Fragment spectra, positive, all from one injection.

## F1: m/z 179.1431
179.143:100[C12H19O+ precursor] 161.132:35[C12H17+ (loss of H2O)] 119.086:15[C9H11+ (loss of C3H8O)] 95.086:13[C7H11+ (loss of C5H8O)] 133.101:13[C10H13+ (loss of C2H6O)] 137.096:10[C9H13O+ (loss of C3H6)] 135.117:10[C10H15+ (loss of C2H4O)] 121.101:8[C9H13+ (loss of C3H6O)] 81.070:8[C6H9+ (loss of C6H10O)] 105.070:7[C8H9+ (loss of C4H10O)] 123.080:6[C8H11O+ (loss of C4H8)] 93.070:6[C7H9+ (loss of C5H10O)] 161.096:5 107.086:5[C8H11+ (loss of C4H8O)] 109.101:5[C8H13+ (loss of C4H6O)] 109.065:4[C7H9O+ (loss of C5H10)] 97.065:4[C6H9O+ (loss of C6H10)] 91.054:4[C7H7+ (loss of C5H12O)] 151.112:4[C10H15O+ (loss of C2H4)] 83.049:3[C5H7O+ (loss of C7H12)] 67.054:3[C5H7+] 79.054:3[C6H7+] 137.060:2 137.133:2[C10H17+ (loss of C2H2O)] 57.033:2[C3H5O+] 111.081:2[C7H11O+ (loss of C5H8)] 155.975:2 123.117:2[C9H15+ (loss of C3H4O)] 95.049:2[C6H7O+ (loss of C6H12)] 43.018:2[C2H3O+] 69.033:2[C4H5O+] 69.070:1[C5H9+] 121.065:1 151.076:1 83.085:1 85.065:1
Best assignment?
The ion is C12H19O+. tR 8.9 min.

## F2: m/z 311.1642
311.164:100[C20H23O3+ precursor] 237.127:88[C17H17O+ (loss of C3H6O2)] 202.078:80 279.138:44[C19H19O2+ (loss of CH4O)] 261.148:41[C16H21O3+ (loss of C4H2)] 251.143:22[C18H19O+ (loss of C2H4O2)] 195.138:18[C12H19O2+] 123.080:17[C8H11O+] 95.085:16[C7H11+] 203.085:14 251.164:14 109.101:13[C8H13+] 95.049:11[C6H7O+] 139.075:11[C8H11O2+] 233.154:10 251.107:10[C17H15O2+ (loss of C3H8O)] 279.159:9 107.086:9[C8H11+] 293.174:9 265.159:9[C19H21O+ (loss of CH2O2)] 293.211:9 219.138:9[C14H19O2+ (loss of C6H4O)] 119.086:8[C9H11+] 201.128:8[C14H17O+] 121.101:8[C9H13+] 209.132:8[C16H17+] 283.170:8[C19H23O2+ (loss of CO)] 57.070:8[C4H9+] 237.148:8 275.201:8 125.096:8[C8H13O+] 133.101:7[C10H13+] 97.065:7[C6H9O+] 81.070:7[C6H9+] 293.154:7[C20H21O2+ (loss of H2O)] 123.117:7[C9H15+]
Identity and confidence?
Tentative composition C20H23O3+. tR 8.9 min.

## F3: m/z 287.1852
241.143:100[C13H21O4+ (loss of C2H6O)] 223.133:36[C13H19O3+ (loss of C2H8O2)] 167.143:31[C11H19O+] 195.138:22[C12H19O2+ (loss of C3H8O3)] 111.044:20[C6H7O2+] 205.122:14[C13H17O2+ (loss of C2H10O3)] 255.159:12[C14H23O4+ (loss of CH4O)] 202.078:11 177.127:9[C12H17O+] 149.132:8[C11H17+] 81.070:7[C6H9+] 118.086:6 159.117:6[C12H15+] 107.085:5[C8H11+] 145.101:5[C11H13+] 187.112:5[C13H15O+] 123.117:4[C9H15+] 95.085:4[C7H11+] 135.117:3 169.101:3 58.065:3 83.049:2 93.070:2 269.153:2 119.090:2
Identity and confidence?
C15H27O5+; most likely C15H26O5 as [M+H]+. No structure assigned. tR 9.0 min.

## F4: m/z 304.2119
241.143:100[C13H21O4+ (loss of C2H9NO)] 255.159:45[C14H23O4+ (loss of CH7NO)] 223.133:31[C13H19O3+ (loss of C2H11NO2)] 167.143:19[C11H19O+] 195.138:12[C12H19O2+] 205.122:10[C13H17O2+ (loss of C2H13NO3)] 111.044:9[C6H7O2+] 202.078:9 177.127:5[C12H17O+] 81.070:3 123.117:3 187.112:3 149.133:3 159.117:2 145.101:2 287.186:2
Which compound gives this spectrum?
The ion is C15H30NO5+. tR 9.0 min.

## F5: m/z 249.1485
249.148:100[C15H21O3+ precursor] 207.138:44[C13H19O2+ (loss of C2H2O)] 191.143:35[C13H19O+ (loss of C2H2O2)] 202.078:24 231.174:18 189.164:17 189.127:16[C13H17O+ (loss of C2H4O2)] 173.132:12[C13H17+ (loss of C2H4O3)] 207.174:12 119.085:10[C9H11+] 57.070:10[C4H9+] 165.091:10[C10H13O2+ (loss of C5H8O)] 205.159:10[C14H21O+ (loss of CO2)] 175.112:10[C12H15O+ (loss of C3H6O2)] 133.101:9[C10H13+] 95.085:8[C7H11+] 217.122:8[C14H17O2+ (loss of CH4O)] 147.117:8[C11H15+] 213.164:7 121.101:7[C9H13+] 171.117:6[C13H15+ (loss of C2H6O3)] 189.091:6[C12H13O2+ (loss of C3H8O)] 165.127:6[C11H17O+ (loss of C4H4O2)] 147.080:6[C10H11O+] 149.096:6[C10H13O+] 109.101:5[C8H13+] 107.085:5[C8H11+] 59.049:5[C3H7O+] 231.138:5[C15H19O2+ (loss of H2O)] 161.133:5[C12H17+ (loss of C3H4O3)] 203.083:5 135.117:5[C10H15+] 161.096:4[C11H13O+ (loss of C4H8O2)] 121.065:4[C8H9O+] 137.096:4[C9H13O+] 111.080:4[C7H11O+]
Best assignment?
C15H21O3+; most likely C15H20O3 as [M+H]+. No structure assigned. tR 8.9 min.

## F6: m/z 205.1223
205.122:100[C13H17O2+ precursor] 145.101:28[C11H13+ (loss of C2H4O2)] 187.112:18[C13H15O+ (loss of H2O)] 159.117:16[C12H15+ (loss of CH2O2)] 202.078:15 177.127:13[C12H17O+ (loss of CO)] 163.112:6[C11H15O+ (loss of C2H2O)] 169.101:6[C13H13+ (loss of 2 H2O)] 131.086:6[C10H11+ (loss of C3H6O2)] 135.117:5[C10H15+ (loss of C3H2O2)] 95.085:4[C7H11+] 81.070:4[C6H9+] 107.085:4[C8H11+ (loss of C5H6O2)] 163.075:3[C10H11O2+ (loss of C3H6)] 93.070:3[C7H9+] 117.070:3[C9H9+ (loss of C4H8O2)] 91.054:3[C7H7+] 121.065:3[C8H9O+ (loss of C5H8O)] 125.060:3[C7H9O2+ (loss of C6H8)] 133.101:3[C10H13+ (loss of C3H4O2)] 67.054:3[C5H7+] 111.044:3[C6H7O2+ (loss of C7H10)] 143.086:3[C11H11+ (loss of C2H6O2)] 161.096:3[C11H13O+ (loss of C2H4O)] 121.101:3[C9H13+ (loss of C4H4O2)] 149.096:3[C10H13O+ (loss of C3H4O)] 119.085:2[C9H11+ (loss of C4H6O2)] 105.070:2[C8H9+] 203.084:2 149.133:2[C11H17+ (loss of C2O2)] 187.148:2 135.080:2[C9H11O+ (loss of C4H6O)] 85.028:2[C4H5O2+] 177.091:2[C11H13O2+ (loss of C2H4)] 145.065:2[C10H9O+ (loss of C3H8O)] 173.096:2[C12H13O+ (loss of CH4O)]
Annotation?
The ion is C13H17O2+. Possibly formed in the source. tR 9.0 min.

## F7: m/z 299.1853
249.148:100[C15H21O3+ (loss of CH6O2)] 281.175:51[C16H25O4+ (loss of H2O)] 207.138:21[C13H19O2+ (loss of C3H8O3)] 57.070:12[C4H9+] 202.078:10 165.091:5[C10H13O2+] 299.184:2[C16H27O5+ precursor]
Identity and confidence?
C16H27O5+; most likely C16H26O5 as [M+H]+. No structure assigned. tR 8.9 min.

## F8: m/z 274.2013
243.159:100[C13H23O4+ (loss of CH5N)] 207.138:26[C13H19O2+ (loss of CH9NO2)] 161.132:19[C12H17+] 179.143:17[C12H19O+ (loss of C2H9NO3)] 257.175:16[C14H25O4+ (loss of NH3)] 202.078:16 239.164:15[C14H23O3+ (loss of H2O + NH3)] 225.148:10[C13H21O3+ (loss of CH7NO)] 189.127:9[C13H17O+ (loss of CH11NO3)] 95.085:4 137.133:3 119.086:2 171.117:2 211.169:2
Which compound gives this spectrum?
The ion is C14H28NO4+. tR 8.9 min.

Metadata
Listed for the study as a whole: Synechococcus, environmental samples
Mass spectrometer: Orbitrap Exploris 480
Run details: method: Pos mode, MS2, Orbitrap Exploris 480, C18; material: DOM extract with medium algal extract (15 ug)
Study: DOM Interlab Ring Trial LCMS - Lab 26
